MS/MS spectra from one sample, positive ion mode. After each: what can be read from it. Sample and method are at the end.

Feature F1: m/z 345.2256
> 50 %: 110.0719 [C5H8N3+]. 15–50 %: 70.0656 [C4H8N+], 136.0771 [C8H10NO+], 175.1202 [C6H15N4O2+], 129.1030 [C6H13N2O+], 225.1738, 127.0882 [C6H11N2O+], 112.0871 [C5H10N3+], 345.2266 [C14H29N6O4+ precursor], 84.0814 [C5H10N+], 279.1100. 4–15 %: 328.1993 [C14H26N5O4+], 157.1079 [C6H13N4O+], 183.1497 [C10H19N2O+], 155.0812, 150.0664 [C7H8N3O+], 115.0870 [C5H11N2O+], 140.0819 [C6H10N3O+], 193.0974, 176.1197 [C10H14N3+], 93.0464 [C5H5N2+], 158.0922 [C6H12N3O2+], 116.0700 [C5H10NO2+], 122.0742, 130.0908, 324.1326, 101.0698, 84.0449 [C4H6NO+], 255.1461 [C11H19N4O3+], 138.1280 [C9H16N+], 83.0597 [C4H7N2+], 111.0739, 147.0770 [C5H11N2O3+], 226.1726, 210.1602 [C11H20N3O+], 244.1311 [C10H18N3O4+].
ID: C14H29N6O4+; most likely C14H28N6O4 as [M+H]+. No structure assigned. Likely class: Polypeptides. Eluted at 24 s.
Chance of each structure for C14H28N6O4 [M+H]+: Arg-Ile-Gly, CCC(C)C(NC(=O)C(N)CCCN=C(N)N)C(=O)NCC(=O)O 6%; Arg-Leu-Gly, CC(C)CC(NC(=O)C(N)CCCN=C(N)N)C(=O)NCC(=O)O 5%; none of these 89%

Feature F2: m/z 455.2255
> 50 %: 127.0870 [C6H11N2O+], 155.0825. 15–50 %: 301.1518 [C12H21N4O5+], 136.0764 [C8H10NO+], 70.0648 [C4H8N+], 110.0709 [C5H8N3+], 226.1198. 4–15 %: 398.2023 [C17H28N5O6+], 252.1355 [C12H18N3O3+], 204.0978 [C7H14N3O4+], 115.0870 [C5H11N2O+], 284.1271, 225.0997, 455.2230 [C19H31N6O7+ precursor], 269.1618, 128.0905, 314.1383, 156.0851, 302.1559, 186.0871 [C7H12N3O3+], 380.1921 [C17H26N5O5+], 197.1039, 113.0714 [C5H9N2O+], 193.0974 [C10H13N2O2+], 187.0732, 198.1246 [C9H16N3O2+]. ≤ 4 %: 195.1114, 344.1536, 399.2062, 244.1297, 126.0543, 440.6916, 159.0753, 253.1362, 84.0813, 362.1559.
ID: C19H31N6O7+; most likely C19H30N6O7 as [M+H]+. No structure assigned. Likely class: Polypeptides. Eluted at 26 s.
Chance of each structure for C19H30N6O7 [M+H]+: NCC(=O)N1CCCC1C(=O)N1CCCC1C(=O)NC(CCC(N)=O)C(=O)NCC(=O)O (in silico) 21%; none of these 79%

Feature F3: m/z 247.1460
> 50 %: 146.0609 [C9H8NO+]. 15–50 %: 188.0712 [C11H10NO2+], 118.0658 [C8H8N+], 144.0806 [C10H10N+]. 4–15 %: 143.0727, 170.0594 [C11H8NO+], 147.0628, 119.0693, 142.0715, 115.0564. ≤ 4 %: 155.0328, 149.0102.
ID: The ion is C14H19N2O2+. Likely class: Carboxylic acids and derivatives. Eluted at 116 s.

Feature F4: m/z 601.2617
> 50 %: 136.0762 [C8H10NO+], 292.1299 [C14H18N3O4+]. 15–50 %: 181.0981 [C9H13N2O2+], 293.1151, 182.0819 [C9H12NO3+], 310.1407 [C14H20N3O5+], 247.1084 [C13H15N2O3+], 420.1901. 4–15 %: 275.1032, 137.0801, 240.1003, 598.7736, 294.1182, 404.1468 [C19H22N3O7+], 101.0716 [C4H9N2O+], 264.1344 [C13H18N3O3+], 599.2711, 421.1790, 239.1148, 202.0870 [C12H12NO2+], 147.0442 [C9H7O2+], 403.1618, 258.0740 [C9H12N3O6+], 257.1269, 84.0443 [C4H6NO+], 129.0659 [C5H9N2O2+], 248.1084 [C17H14NO+]. ≤ 4 %: 311.1416, 276.1078, 211.1211, 127.0860, 119.0485, 164.0710, 155.0815, 212.1042, 584.2428.
ID: C28H37N6O9+; most likely C28H36N6O9 as [M+H]+. No structure assigned. Eluted at 138 s.
Chance of each structure for C28H36N6O9 [M+H]+: NC(=O)CCC(NC(=O)C(N)Cc1ccc(O)cc1)C(=O)NC(CCC(N)=O)C(=O)NC(Cc1ccc(O)cc1)C(=O)O (in silico) 22%; none of these 78%

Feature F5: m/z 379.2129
> 50 %: 232.1425. 15–50 %: 197.1065 [C13H13N2+], 379.2127 [C17H27N6O4+ precursor], 120.0820 [C8H10N+], 140.0834, 70.0658 [C4H8N+], 130.0520, 115.0887, 305.1640 [C15H21N4O3+]. 4–15 %: 173.0930 [C7H13N2O3+], 155.0870, 175.1205 [C6H15N4O2+], 266.1136 [C12H16N3O4+], 215.1171, 158.0926 [C6H12N3O2+], 214.1326, 112.0888, 127.0889, 110.0735, 285.1249, 129.1056, 166.0886, 169.1099 [C7H13N4O+], 116.0717 [C5H10NO2+], 75.0551 [C2H7N2O+], 126.0580, 187.0709 [C7H11N2O4+], 252.1392, 233.1459, 84.0455 [C4H6NO+], 113.0706 [C5H9N2O+], 181.1007, 238.1197 [C11H16N3O3+], 138.0675 [C6H8N3O+], 198.1066, 262.1584.
ID: C17H27N6O4+; most likely C17H26N6O4 as [M+H]+. No structure assigned. Likely class: Polypeptides. Eluted at 163 s.
Chance of each structure for C17H26N6O4 [M+H]+: Gly-Arg-Phe, NCC(=O)NC(CCCN=C(N)N)C(=O)NC(Cc1ccccc1)C(=O)O 62%; none of these 38%

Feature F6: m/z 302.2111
> 50 %: 86.0976 [C5H12N+]. 15–50 %: 157.1353 [C8H17N2O+], 110.0719 [C5H8N3+]. 4–15 %: 87.0990, 118.0895, 120.0827, 84.0825 [C5H10N+], 231.1724 [C11H23N2O3+]. ≤ 4 %: 72.0821, 158.1394, 130.0945, 84.0465, 175.1176, 185.1323, 231.1272, 186.1340, 93.0446, 239.1123, 103.0552, 120.0591, 240.1344.
ID: C14H28N3O4+; most likely C14H27N3O4 as [M+H]+. No structure assigned. Eluted at 164 s.
Chance of each structure for C14H27N3O4 [M+H]+: Ala-Ile-Val, CCC(C)C(NC(=O)C(C)N)C(=O)NC(C(=O)O)C(C)C 7%; Ala-Leu-Val, CC(C)CC(NC(=O)C(C)N)C(=O)NC(C(=O)O)C(C)C 6%; none of these 87%

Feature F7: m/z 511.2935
> 50 %: 229.1578, 326.2109. 15–50 %: 266.1200 [C17H16NO2+], 70.0659 [C4H8N+], 283.1426, 327.2148, 155.0831, 127.0880 [C6H11N2O+], 493.2824 [C23H37N6O6+], 98.0622. 4–15 %: 136.0780, 126.0575, 110.0720 [C5H8N3+], 238.1244 [C16H16NO+], 284.1459, 186.0884 [C7H12N3O3+], 494.2860, 220.1105, 230.1602, 168.0806 [C12H10N+], 254.1630 [C11H20N5O2+], 158.0963 [C11H12N+], 226.1587 [C16H20N+], 187.0928, 167.1245, 267.1183, 169.0649 [C12H9O+], 215.1183 [C13H15N2O+], 226.1228, 156.0845, 252.1381 [C17H18NO+], 506.2764, 129.1035 [C6H13N2O+], 244.1361 [C15H18NO2+], 446.2597 [C19H36N5O7+], 114.1046.
ID: C23H39N6O7+; most likely C23H38N6O7 as [M+H]+. No structure assigned. Likely class: Polypeptides. Eluted at 176 s.

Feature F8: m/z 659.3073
> 50 %: 202.0842. 15–50 %: 365.1482, 136.0770 [C8H10NO+]. 4–15 %: 249.1621 [C14H21N2O2+], 320.1269, 366.1515, 203.0863, 185.0574, 174.0893, 157.0621 [C6H9N2O3+], 337.1544, 277.1574, 478.2326, 295.1695, 394.2127, 433.2109. ≤ 4 %: 169.0992, 141.1038, 86.0969, 263.1416, 226.1213, 348.1233, 585.3063, 115.0513, 137.0799, 250.1649, 167.0470, 656.3436, 182.0835, 250.1213, 321.1289, 450.2370, 323.1761, 347.1375, 367.1538, 458.2324.
ID: C31H43N6O10+; most likely C31H42N6O10 as [M+H]+. No structure assigned. Likely class: Polypeptides. Eluted at 193 s.
Chance of each structure for C31H42N6O10 [M+H]+: CC(C)CC(NC(=O)C(Cc1ccc(O)cc1)NC(=O)C(CC(N)=O)NC(=O)C(N)CO)C(=O)NC(Cc1ccc(O)cc1)C(=O)O (in silico) 11%; none of these 89%

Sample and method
Source: Homo sapiens
Instrument: maXis
Preparation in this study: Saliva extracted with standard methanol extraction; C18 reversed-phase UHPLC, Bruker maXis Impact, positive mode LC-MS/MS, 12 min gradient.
Sample: method: Vials; extract: methanol; material: saliva; time: time point 4
Project: SEED - Saliva Metabolomics
